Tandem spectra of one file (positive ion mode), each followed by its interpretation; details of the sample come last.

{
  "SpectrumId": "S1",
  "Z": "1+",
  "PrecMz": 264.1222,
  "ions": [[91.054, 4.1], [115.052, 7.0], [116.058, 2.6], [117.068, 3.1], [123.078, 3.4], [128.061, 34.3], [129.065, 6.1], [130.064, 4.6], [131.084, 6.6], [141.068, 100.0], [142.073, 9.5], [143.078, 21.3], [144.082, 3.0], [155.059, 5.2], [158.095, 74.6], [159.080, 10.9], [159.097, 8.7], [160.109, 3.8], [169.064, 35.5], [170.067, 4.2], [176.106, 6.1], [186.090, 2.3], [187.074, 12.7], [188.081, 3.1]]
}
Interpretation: Main product ions: 158.095 C11H12N+, 141.068 C11H9+. The ion is C14H18NO4+. Retention 2.6 min.

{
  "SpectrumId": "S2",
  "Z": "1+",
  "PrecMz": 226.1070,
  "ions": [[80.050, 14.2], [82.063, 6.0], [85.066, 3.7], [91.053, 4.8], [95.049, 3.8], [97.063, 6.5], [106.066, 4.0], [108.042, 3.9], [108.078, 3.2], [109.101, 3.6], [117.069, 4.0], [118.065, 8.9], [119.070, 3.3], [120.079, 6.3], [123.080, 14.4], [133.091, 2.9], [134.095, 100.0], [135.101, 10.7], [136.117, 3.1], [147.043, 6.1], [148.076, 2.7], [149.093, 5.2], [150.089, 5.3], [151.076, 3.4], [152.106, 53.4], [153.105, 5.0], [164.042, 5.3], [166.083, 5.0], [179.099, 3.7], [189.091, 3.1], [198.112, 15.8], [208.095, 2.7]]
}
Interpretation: Assigned ions: 152.106 C9H14NO+, 134.095 C9H12N+. Likely formula C11H15NO4 ([M+H]+, ion C11H16NO4+). Retention 2.9 min.

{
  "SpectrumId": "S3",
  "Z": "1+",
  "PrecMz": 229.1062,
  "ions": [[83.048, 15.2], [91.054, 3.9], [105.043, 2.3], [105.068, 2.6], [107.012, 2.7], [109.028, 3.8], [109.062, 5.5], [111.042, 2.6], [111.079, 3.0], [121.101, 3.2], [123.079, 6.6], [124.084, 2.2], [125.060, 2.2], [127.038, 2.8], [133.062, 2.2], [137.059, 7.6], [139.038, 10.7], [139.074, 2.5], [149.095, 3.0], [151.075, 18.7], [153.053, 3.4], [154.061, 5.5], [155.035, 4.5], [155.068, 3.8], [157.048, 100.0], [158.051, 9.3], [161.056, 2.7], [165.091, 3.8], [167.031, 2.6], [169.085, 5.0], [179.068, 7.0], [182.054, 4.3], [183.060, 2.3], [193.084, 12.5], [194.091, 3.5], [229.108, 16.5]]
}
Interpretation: Fragments: 193.084 C11H13O3+, 157.048 C7H9O4+, 151.075 C9H11O2+, 139.038 C7H7O3+, 137.059 C8H9O2+, 83.048 C5H7O+. Likely formula C11H16O5 ([M+H]+, ion C11H17O5+). Retention 2.6 min.
Structure candidates for C11H16O5 [M+H]+, most likely first: CCC(C)(O)c1oc(=O)cc(OC)c1CO (in silico): 15% | something else: 85%

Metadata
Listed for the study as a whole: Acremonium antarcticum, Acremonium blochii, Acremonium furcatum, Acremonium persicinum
Acquired on: impact HD
Preparation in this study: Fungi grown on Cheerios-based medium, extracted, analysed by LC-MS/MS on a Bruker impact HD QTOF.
Method: LC-MS/MS, Bruker impact HD
Medium: Cheerios-based medium
Title: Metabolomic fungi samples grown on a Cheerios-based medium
Tags: Metabolomic, fungi, Microbes, Cheerios
